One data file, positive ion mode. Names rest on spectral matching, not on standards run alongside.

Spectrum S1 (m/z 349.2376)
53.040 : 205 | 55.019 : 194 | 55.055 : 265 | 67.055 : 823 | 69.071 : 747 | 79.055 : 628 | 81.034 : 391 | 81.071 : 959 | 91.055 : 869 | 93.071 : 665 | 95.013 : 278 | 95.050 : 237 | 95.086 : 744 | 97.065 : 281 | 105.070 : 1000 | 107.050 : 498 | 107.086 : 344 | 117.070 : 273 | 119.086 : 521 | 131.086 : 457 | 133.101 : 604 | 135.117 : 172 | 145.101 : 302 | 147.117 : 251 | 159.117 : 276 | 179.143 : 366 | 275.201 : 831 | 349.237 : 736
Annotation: Ion formula C21H33O4+; adduct and structure open. Confidence 1.00. Energy setting: 27.5.
Peak assignments: 53.040 C4H5+; 55.019 C3H3O+; 55.055 C4H7+; 67.055 C5H7+; 69.071 C5H9+; 79.055 C6H7+; 81.034 C5H5O+; 81.071 C6H9+; 91.055 C7H7+; 93.071 C7H9+; 95.013 C5H3O2+; 95.050 C6H7O+; 95.086 C7H11+; 97.065 C6H9O+; 105.070 C8H9+; 107.050 C7H7O+; 107.086 C8H11+; 117.070 C9H9+; 119.086 C9H11+; 131.086 C10H11+; 133.101 C10H13+; 135.117 C10H15+; 145.101 C11H13+; 147.117 C11H15+; 159.117 C12H15+; 179.143 C12H19O+; 275.201 C18H27O2+; 349.237 C21H33O4+ precursor
Ranked candidates for C21H34O5 [M+H-H2O]+: CCC=CCC1C(=O)C=CC1CCCCCCCC(=O)OCC(O)CO, p=0.38; something else, p=0.62

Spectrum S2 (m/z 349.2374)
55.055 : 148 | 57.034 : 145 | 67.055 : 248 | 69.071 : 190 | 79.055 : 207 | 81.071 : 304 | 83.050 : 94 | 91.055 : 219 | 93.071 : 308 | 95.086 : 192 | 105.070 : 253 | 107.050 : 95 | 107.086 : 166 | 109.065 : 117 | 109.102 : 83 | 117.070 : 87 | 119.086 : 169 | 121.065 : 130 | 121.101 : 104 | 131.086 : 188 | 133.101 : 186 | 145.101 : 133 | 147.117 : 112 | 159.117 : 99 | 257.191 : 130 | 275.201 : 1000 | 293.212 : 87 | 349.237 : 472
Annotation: Ion formula C21H33O4+; adduct and structure open. Confidence 1.00. Energy setting: 27.5.
Peak assignments: 55.055 C4H7+; 57.034 C3H5O+; 67.055 C5H7+; 69.071 C5H9+; 79.055 C6H7+; 81.071 C6H9+; 83.050 C5H7O+; 91.055 C7H7+; 93.071 C7H9+; 95.086 C7H11+; 105.070 C8H9+; 107.050 C7H7O+; 107.086 C8H11+; 109.065 C7H9O+; 109.102 C8H13+; 117.070 C9H9+; 119.086 C9H11+; 121.065 C8H9O+; 121.101 C9H13+; 131.086 C10H11+; 133.101 C10H13+; 145.101 C11H13+; 147.117 C11H15+; 159.117 C12H15+; 257.191 C18H25O+; 275.201 C18H27O2+; 293.212 C18H29O3+; 349.237 C21H33O4+ precursor
Ranked candidates for C21H34O5 [M+H-H2O]+: CCC=CCC1C(=O)C=CC1CCCCCCCC(=O)OCC(O)CO, p=0.38; something else, p=0.62

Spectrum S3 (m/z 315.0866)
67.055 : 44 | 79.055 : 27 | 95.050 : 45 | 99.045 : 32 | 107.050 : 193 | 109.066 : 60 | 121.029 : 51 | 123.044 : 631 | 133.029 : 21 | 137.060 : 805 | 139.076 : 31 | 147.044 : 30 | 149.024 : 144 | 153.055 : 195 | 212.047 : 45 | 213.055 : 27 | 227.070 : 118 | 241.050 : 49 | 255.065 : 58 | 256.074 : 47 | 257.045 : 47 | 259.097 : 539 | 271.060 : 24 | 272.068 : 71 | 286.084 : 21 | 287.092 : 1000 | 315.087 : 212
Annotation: Likely formula C17H14O6 ([M+H]+, ion C17H15O6+). Confidence 0.74. Energy setting: 27.5.
Peak assignments: 67.055 C5H7+; 95.050 C6H7O+; 107.050 C7H7O+; 109.066 C7H9O+; 121.029 C7H5O2+; 123.044 C7H7O2+; 137.060 C8H9O2+; 149.024 C8H5O3+; 153.055 C8H9O3+; 227.070 C14H11O3+; 241.050 C14H9O4+; 255.065 C15H11O4+; 257.045 C14H9O5+; 259.097 C15H15O4+; 287.092 C16H15O5+; 315.087 C17H15O6+ precursor

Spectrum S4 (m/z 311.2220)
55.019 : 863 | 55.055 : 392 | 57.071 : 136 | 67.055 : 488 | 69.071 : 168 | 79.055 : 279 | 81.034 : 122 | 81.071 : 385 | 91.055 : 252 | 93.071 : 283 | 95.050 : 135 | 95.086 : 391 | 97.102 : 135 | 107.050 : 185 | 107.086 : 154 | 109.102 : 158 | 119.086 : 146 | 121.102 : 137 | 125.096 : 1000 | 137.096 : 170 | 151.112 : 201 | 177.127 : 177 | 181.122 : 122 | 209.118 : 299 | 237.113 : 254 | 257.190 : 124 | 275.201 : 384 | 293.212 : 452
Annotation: Ion formula C18H31O4+; adduct and structure open. Confidence 1.00. Energy setting: 27.5.
Peak assignments: 55.019 C3H3O+; 55.055 C4H7+; 57.071 C4H9+; 67.055 C5H7+; 69.071 C5H9+; 79.055 C6H7+; 81.034 C5H5O+; 81.071 C6H9+; 91.055 C7H7+; 93.071 C7H9+; 95.050 C6H7O+; 95.086 C7H11+; 97.102 C7H13+; 107.050 C7H7O+; 107.086 C8H11+; 109.102 C8H13+; 119.086 C9H11+; 121.102 C9H13+; 125.096 C8H13O+; 137.096 C9H13O+; 151.112 C10H15O+; 177.127 C12H17O+; 181.122 C11H17O2+; 209.118 C12H17O3+; 257.190 C18H25O+; 275.201 C18H27O2+; 293.212 C18H29O3+

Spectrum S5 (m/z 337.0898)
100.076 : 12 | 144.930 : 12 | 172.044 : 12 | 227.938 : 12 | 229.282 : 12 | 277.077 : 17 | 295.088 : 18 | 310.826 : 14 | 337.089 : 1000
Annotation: No annotation. Energy setting: 27.5.

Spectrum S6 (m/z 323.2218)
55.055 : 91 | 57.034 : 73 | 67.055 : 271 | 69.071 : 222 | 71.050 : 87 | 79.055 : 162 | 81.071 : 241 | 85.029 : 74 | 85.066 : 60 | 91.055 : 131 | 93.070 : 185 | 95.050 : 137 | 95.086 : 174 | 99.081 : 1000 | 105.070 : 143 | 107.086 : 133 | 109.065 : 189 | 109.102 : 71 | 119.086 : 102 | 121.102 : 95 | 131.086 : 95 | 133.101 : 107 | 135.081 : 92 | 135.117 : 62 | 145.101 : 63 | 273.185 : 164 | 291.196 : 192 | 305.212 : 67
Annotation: Ion formula C19H31O4+; adduct and structure open. Confidence 1.00. Energy setting: 27.5.
Peak assignments: 55.055 C4H7+; 57.034 C3H5O+; 67.055 C5H7+; 69.071 C5H9+; 71.050 C4H7O+; 79.055 C6H7+; 81.071 C6H9+; 85.029 C4H5O2+; 85.066 C5H9O+; 91.055 C7H7+; 93.070 C7H9+; 95.050 C6H7O+; 95.086 C7H11+; 99.081 C6H11O+; 105.070 C8H9+; 107.086 C8H11+; 109.065 C7H9O+; 109.102 C8H13+; 119.086 C9H11+; 121.102 C9H13+; 131.086 C10H11+; 133.101 C10H13+; 135.081 C9H11O+; 135.117 C10H15+; 145.101 C11H13+; 273.185 C18H25O2+; 291.196 C18H27O3+; 305.212 C19H29O3+

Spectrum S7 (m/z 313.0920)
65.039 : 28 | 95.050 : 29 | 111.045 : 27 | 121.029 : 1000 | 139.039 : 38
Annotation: Likely formula C14H16O8 ([M+H]+, ion C14H17O8+). Confidence 0.98. Energy setting: 27.5.
Peak assignments: 121.029 C7H5O2+
Ranked candidates for C14H16O8 [M+H]+: O=C(OC1CC(O)(C(=O)O)CC(O)C1O)c1ccc(O)cc1, p=0.36; something else, p=0.64

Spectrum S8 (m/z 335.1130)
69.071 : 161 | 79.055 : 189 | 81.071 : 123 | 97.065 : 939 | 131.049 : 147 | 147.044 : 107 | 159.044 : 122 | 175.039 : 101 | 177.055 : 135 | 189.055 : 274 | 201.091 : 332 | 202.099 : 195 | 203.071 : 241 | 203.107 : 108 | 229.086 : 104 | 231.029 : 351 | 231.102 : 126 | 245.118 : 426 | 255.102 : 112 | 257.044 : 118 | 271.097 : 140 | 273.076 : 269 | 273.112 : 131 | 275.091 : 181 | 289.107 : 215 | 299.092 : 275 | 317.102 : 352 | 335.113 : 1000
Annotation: Ion formula C17H19O7+; adduct and structure open. Confidence 0.98. Energy setting: 27.5.
Peak assignments: 69.071 C5H9+; 79.055 C6H7+; 81.071 C6H9+; 97.065 C6H9O+; 131.049 C9H7O+; 147.044 C9H7O2+; 159.044 C10H7O2+; 175.039 C10H7O3+; 177.055 C10H9O3+; 189.055 C11H9O3+; 201.091 C13H13O2+; 202.099 C13H14O2+•; 203.071 C12H11O3+; 203.107 C13H15O2+; 229.086 C14H13O3+; 231.029 C12H7O5+; 231.102 C14H15O3+; 245.118 C15H17O3+; 255.102 C16H15O3+; 257.044 C14H9O5+; 271.097 C16H15O4+; 273.076 C15H13O5+; 273.112 C16H17O4+; 275.091 C15H15O5+; 289.107 C16H17O5+; 299.092 C17H15O5+; 317.102 C17H17O6+; 335.113 C17H19O7+ precursor

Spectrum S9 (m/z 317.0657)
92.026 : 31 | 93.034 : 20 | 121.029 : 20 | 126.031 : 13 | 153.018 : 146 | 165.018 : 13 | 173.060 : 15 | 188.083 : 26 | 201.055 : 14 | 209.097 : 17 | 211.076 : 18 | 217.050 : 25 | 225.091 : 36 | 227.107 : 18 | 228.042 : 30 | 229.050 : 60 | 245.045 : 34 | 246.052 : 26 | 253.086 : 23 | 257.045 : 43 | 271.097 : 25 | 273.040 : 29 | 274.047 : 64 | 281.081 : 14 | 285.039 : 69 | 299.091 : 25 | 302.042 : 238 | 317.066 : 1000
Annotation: Ion formula C16H13O7+; adduct and structure open. Class: Flavonoids. Confidence 1.00. Energy setting: 27.5.
Peak assignments: 92.026 C6H4O+•; 93.034 C6H5O+; 121.029 C7H5O2+; 153.018 C7H5O4+; 165.018 C8H5O4+; 173.060 C11H9O2+; 201.055 C12H9O3+; 211.076 C14H11O2+; 217.050 C12H9O4+; 228.042 C13H8O4+•; 229.050 C13H9O4+; 245.045 C13H9O5+; 246.052 C13H10O5+•; 257.045 C14H9O5+; 273.040 C14H9O6+; 274.047 C14H10O6+•; 285.039 C15H9O6+; 302.042 C15H10O7+•; 317.066 C16H13O7+ precursor

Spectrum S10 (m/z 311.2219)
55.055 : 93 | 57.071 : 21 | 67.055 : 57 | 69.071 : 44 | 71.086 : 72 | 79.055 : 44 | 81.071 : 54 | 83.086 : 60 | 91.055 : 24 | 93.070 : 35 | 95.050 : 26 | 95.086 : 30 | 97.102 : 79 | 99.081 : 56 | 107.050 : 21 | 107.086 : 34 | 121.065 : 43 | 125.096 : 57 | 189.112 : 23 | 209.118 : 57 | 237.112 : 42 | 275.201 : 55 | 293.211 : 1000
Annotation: Ion formula C18H31O4+; adduct and structure open. Confidence 1.00. Energy setting: 27.5.
Peak assignments: 55.055 C4H7+; 67.055 C5H7+; 69.071 C5H9+; 71.086 C5H11+; 79.055 C6H7+; 81.071 C6H9+; 83.086 C6H11+; 97.102 C7H13+; 99.081 C6H11O+; 121.065 C8H9O+; 125.096 C8H13O+; 209.118 C12H17O3+; 275.201 C18H27O2+; 293.211 C18H29O3+

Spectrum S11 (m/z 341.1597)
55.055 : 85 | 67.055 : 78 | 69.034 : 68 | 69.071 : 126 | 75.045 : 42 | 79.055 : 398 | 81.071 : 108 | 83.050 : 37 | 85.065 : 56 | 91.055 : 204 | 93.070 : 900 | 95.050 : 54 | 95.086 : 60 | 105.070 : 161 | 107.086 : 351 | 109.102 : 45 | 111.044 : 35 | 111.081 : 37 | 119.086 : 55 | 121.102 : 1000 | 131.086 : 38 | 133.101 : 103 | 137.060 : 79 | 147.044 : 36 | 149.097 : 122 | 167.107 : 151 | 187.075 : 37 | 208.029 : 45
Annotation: Ion formula C17H25O7+; adduct and structure open. Confidence 0.98. Energy setting: 27.5.
Peak assignments: 55.055 C4H7+; 67.055 C5H7+; 69.034 C4H5O+; 69.071 C5H9+; 75.045 C3H7O2+; 79.055 C6H7+; 81.071 C6H9+; 85.065 C5H9O+; 91.055 C7H7+; 93.070 C7H9+; 95.050 C6H7O+; 95.086 C7H11+; 105.070 C8H9+; 107.086 C8H11+; 109.102 C8H13+; 119.086 C9H11+; 121.102 C9H13+; 133.101 C10H13+; 137.060 C8H9O2+; 149.097 C10H13O+; 167.107 C10H15O2+

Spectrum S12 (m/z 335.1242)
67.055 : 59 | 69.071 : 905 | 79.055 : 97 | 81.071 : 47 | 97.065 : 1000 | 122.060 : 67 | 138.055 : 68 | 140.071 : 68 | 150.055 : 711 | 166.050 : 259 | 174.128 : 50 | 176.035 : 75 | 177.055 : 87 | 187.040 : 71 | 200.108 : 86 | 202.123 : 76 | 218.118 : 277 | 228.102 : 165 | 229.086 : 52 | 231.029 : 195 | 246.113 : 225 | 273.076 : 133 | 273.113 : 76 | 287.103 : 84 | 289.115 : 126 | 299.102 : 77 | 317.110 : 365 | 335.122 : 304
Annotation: Ion formula C16H19N2O6+; adduct and structure open. Confidence 0.95. Energy setting: 27.5.
Peak assignments: 67.055 C5H7+; 69.071 C5H9+; 79.055 C6H7+; 81.071 C6H9+; 97.065 C6H9O+; 122.060 C7H8NO+; 138.055 C7H8NO2+; 140.071 C7H10NO2+; 150.055 C8H8NO2+; 166.050 C8H8NO3+; 174.128 C12H16N+; 176.035 C9H6NO3+; 177.055 C10H9O3+; 187.040 C11H7O3+; 200.108 C13H14NO+; 202.123 C13H16NO+; 218.118 C13H16NO2+; 228.102 C14H14NO2+; 229.086 C14H13O3+; 231.029 C12H7O5+; 246.113 C14H16NO3+; 273.076 C15H13O5+; 287.103 C15H15N2O4+; 299.102 C16H15N2O4+; 335.122 C16H19N2O6+ precursor

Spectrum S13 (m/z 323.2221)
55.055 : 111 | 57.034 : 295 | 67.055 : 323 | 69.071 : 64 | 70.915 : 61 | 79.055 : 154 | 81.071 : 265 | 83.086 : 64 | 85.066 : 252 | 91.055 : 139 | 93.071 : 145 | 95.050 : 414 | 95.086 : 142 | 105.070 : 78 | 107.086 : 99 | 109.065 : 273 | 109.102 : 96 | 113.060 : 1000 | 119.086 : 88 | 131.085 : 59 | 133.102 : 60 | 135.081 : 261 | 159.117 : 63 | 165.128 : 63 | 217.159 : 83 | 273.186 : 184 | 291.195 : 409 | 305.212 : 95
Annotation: Ion formula C19H31O4+; adduct and structure open. Confidence 0.99. Energy setting: 27.5.
Peak assignments: 55.055 C4H7+; 57.034 C3H5O+; 67.055 C5H7+; 69.071 C5H9+; 79.055 C6H7+; 81.071 C6H9+; 83.086 C6H11+; 85.066 C5H9O+; 91.055 C7H7+; 93.071 C7H9+; 95.050 C6H7O+; 95.086 C7H11+; 105.070 C8H9+; 107.086 C8H11+; 109.065 C7H9O+; 109.102 C8H13+; 113.060 C6H9O2+; 119.086 C9H11+; 131.085 C10H11+; 133.102 C10H13+; 135.081 C9H11O+; 159.117 C12H15+; 165.128 C11H17O+; 217.159 C15H21O+; 273.186 C18H25O2+; 291.195 C18H27O3+; 305.212 C19H29O3+

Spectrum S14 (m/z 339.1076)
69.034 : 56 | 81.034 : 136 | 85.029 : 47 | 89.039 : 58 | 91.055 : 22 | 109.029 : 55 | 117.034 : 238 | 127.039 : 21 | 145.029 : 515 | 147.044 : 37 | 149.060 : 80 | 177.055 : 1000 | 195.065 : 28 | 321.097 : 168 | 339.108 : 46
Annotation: Ion formula C16H19O8+; adduct and structure open. Confidence 1.00. Energy setting: 27.5.
Peak assignments: 69.034 C4H5O+; 81.034 C5H5O+; 85.029 C4H5O2+; 89.039 C7H5+; 109.029 C6H5O2+; 117.034 C8H5O+; 145.029 C9H5O2+; 149.060 C9H9O2+; 177.055 C10H9O3+; 321.097 C16H17O7+; 339.108 C16H19O8+ precursor

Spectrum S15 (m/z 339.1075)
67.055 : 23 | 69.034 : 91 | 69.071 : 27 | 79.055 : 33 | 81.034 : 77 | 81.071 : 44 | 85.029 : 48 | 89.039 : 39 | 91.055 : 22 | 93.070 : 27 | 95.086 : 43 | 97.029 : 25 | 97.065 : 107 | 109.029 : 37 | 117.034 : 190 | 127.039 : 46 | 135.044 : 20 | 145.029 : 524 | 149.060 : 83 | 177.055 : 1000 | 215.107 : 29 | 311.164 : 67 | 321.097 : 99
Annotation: Ion formula C16H19O8+; adduct and structure open. Class: Cinnamic acids and derivatives. Confidence 1.00. Energy setting: 27.5.
Peak assignments: 69.034 C4H5O+; 81.034 C5H5O+; 81.071 C6H9+; 85.029 C4H5O2+; 95.086 C7H11+; 97.065 C6H9O+; 117.034 C8H5O+; 127.039 C6H7O3+; 145.029 C9H5O2+; 149.060 C9H9O2+; 177.055 C10H9O3+; 321.097 C16H17O7+

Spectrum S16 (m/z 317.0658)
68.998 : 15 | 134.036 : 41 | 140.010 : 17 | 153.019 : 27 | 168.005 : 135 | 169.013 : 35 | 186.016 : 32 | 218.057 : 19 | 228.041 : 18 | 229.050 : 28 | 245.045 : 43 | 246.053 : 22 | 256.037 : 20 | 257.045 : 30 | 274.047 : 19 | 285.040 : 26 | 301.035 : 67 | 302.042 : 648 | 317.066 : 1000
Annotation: Ion formula C16H13O7+; adduct and structure open. Confidence 1.00. Energy setting: 27.5.
Peak assignments: 153.019 C7H5O4+; 168.005 C7H4O5+•; 169.013 C7H5O5+; 229.050 C13H9O4+; 245.045 C13H9O5+; 257.045 C14H9O5+; 285.040 C15H9O6+; 301.035 C15H9O7+; 302.042 C15H10O7+•; 317.066 C16H13O7+ precursor

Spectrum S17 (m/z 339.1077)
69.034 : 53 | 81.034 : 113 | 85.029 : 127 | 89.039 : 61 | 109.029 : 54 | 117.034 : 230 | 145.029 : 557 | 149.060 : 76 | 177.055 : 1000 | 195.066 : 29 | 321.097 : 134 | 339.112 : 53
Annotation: Ion formula C16H19O8+; adduct and structure open. Class: Cinnamic acids and derivatives. Confidence 1.00. Energy setting: 27.5.
Peak assignments: 69.034 C4H5O+; 81.034 C5H5O+; 85.029 C4H5O2+; 89.039 C7H5+; 109.029 C6H5O2+; 117.034 C8H5O+; 145.029 C9H5O2+; 149.060 C9H9O2+; 177.055 C10H9O3+; 321.097 C16H17O7+; 339.112 C16H19O8+ precursor

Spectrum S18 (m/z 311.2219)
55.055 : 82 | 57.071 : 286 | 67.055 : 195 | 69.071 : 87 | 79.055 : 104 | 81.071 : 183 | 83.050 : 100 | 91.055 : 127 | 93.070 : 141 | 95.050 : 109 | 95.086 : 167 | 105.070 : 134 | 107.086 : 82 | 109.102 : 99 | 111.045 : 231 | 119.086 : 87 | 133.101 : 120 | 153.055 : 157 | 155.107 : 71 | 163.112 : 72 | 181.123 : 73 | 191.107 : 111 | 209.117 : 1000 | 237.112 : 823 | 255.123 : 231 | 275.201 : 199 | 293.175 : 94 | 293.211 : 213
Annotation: Ion formula C18H31O4+; adduct and structure open. Confidence 0.99. Energy setting: 27.5.
Peak assignments: 55.055 C4H7+; 57.071 C4H9+; 67.055 C5H7+; 69.071 C5H9+; 79.055 C6H7+; 81.071 C6H9+; 83.050 C5H7O+; 91.055 C7H7+; 93.070 C7H9+; 95.050 C6H7O+; 95.086 C7H11+; 105.070 C8H9+; 107.086 C8H11+; 109.102 C8H13+; 111.045 C6H7O2+; 119.086 C9H11+; 133.101 C10H13+; 153.055 C8H9O3+; 155.107 C9H15O2+; 163.112 C11H15O+; 181.123 C11H17O2+; 209.117 C12H17O3+; 275.201 C18H27O2+; 293.211 C18H29O3+

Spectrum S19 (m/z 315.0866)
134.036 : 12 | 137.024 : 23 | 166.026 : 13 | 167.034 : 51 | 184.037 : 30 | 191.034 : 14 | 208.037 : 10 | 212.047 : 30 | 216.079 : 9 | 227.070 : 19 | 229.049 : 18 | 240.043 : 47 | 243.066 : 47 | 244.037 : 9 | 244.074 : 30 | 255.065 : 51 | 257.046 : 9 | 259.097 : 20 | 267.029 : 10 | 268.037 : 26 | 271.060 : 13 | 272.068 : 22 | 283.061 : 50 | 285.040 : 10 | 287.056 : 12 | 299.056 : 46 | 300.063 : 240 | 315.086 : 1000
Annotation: Level 2: Odoratin | C17H14O6 | [M+H]+ | COc1ccc(-c2coc3cc(O)c(OC)cc3c2=O)cc1O. Energy setting: 27.5.
Peak assignments: 167.034 C8H7O4+; 184.037 C8H8O5+•; 212.047 C13H8O3+•; 227.070 C14H11O3+; 229.049 C13H9O4+; 240.043 C14H8O4+•; 243.066 C14H11O4+; 244.074 C14H12O4+•; 255.065 C15H11O4+; 257.046 C14H9O5+; 259.097 C15H15O4+; 268.037 C15H8O5+•; 271.060 C15H11O5+; 283.061 C16H11O5+; 285.040 C15H9O6+; 299.056 C16H11O6+; 300.063 C16H12O6+•; 315.086 C17H15O6+ precursor

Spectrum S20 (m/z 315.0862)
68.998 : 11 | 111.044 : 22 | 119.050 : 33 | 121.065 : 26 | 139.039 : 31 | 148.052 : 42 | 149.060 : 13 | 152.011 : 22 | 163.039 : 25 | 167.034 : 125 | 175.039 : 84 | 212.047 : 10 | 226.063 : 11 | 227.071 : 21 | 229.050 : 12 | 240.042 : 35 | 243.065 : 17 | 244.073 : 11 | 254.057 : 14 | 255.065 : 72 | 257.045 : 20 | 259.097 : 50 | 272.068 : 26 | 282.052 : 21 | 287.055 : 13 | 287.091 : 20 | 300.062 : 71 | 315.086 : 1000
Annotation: Likely formula C17H14O6 ([M+H]+, ion C17H15O6+). Confidence 0.99. Energy setting: 27.5.
Peak assignments: 68.998 C3HO2+; 111.044 C6H7O2+; 119.050 C8H7O+; 121.065 C8H9O+; 139.039 C7H7O3+; 148.052 C9H8O2+•; 149.060 C9H9O2+; 152.011 C7H4O4+•; 163.039 C9H7O3+; 167.034 C8H7O4+; 175.039 C10H7O3+; 227.071 C14H11O3+; 229.050 C13H9O4+; 240.042 C14H8O4+•; 243.065 C14H11O4+; 254.057 C15H10O4+•; 255.065 C15H11O4+; 257.045 C14H9O5+; 259.097 C15H15O4+; 272.068 C15H12O5+•; 282.052 C16H10O5+•; 287.055 C15H11O6+; 287.091 C16H15O5+; 300.062 C16H12O6+•; 315.086 C17H15O6+ precursor

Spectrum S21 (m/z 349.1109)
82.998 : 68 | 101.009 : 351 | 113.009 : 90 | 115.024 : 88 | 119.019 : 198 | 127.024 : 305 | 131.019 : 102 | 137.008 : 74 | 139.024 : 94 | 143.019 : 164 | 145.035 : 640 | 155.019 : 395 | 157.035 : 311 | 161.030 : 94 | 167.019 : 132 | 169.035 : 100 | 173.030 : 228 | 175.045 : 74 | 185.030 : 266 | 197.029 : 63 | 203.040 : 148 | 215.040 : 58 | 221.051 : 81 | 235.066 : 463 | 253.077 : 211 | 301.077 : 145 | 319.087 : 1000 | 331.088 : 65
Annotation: Unknown. Energy setting: 27.5.

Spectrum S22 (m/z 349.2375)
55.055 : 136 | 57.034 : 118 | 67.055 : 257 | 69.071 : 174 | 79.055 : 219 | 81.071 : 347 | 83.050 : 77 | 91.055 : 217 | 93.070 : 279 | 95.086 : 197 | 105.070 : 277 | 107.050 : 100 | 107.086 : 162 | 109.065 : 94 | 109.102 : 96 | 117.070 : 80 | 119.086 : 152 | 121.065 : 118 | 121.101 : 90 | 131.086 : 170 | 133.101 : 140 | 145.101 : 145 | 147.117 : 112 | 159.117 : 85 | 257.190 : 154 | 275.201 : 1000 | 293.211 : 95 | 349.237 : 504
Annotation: Ion formula C21H33O4+; adduct and structure open. Confidence 1.00. Energy setting: 27.5.
Peak assignments: 55.055 C4H7+; 57.034 C3H5O+; 67.055 C5H7+; 69.071 C5H9+; 79.055 C6H7+; 81.071 C6H9+; 83.050 C5H7O+; 91.055 C7H7+; 93.070 C7H9+; 95.086 C7H11+; 105.070 C8H9+; 107.050 C7H7O+; 107.086 C8H11+; 109.065 C7H9O+; 109.102 C8H13+; 117.070 C9H9+; 119.086 C9H11+; 121.065 C8H9O+; 121.101 C9H13+; 131.086 C10H11+; 133.101 C10H13+; 145.101 C11H13+; 147.117 C11H15+; 159.117 C12H15+; 257.190 C18H25O+; 275.201 C18H27O2+; 293.211 C18H29O3+; 349.237 C21H33O4+ precursor
Ranked candidates for C21H34O5 [M+H-H2O]+: CCC=CCC1C(=O)C=CC1CCCCCCCC(=O)OCC(O)CO, p=0.38; something else, p=0.62
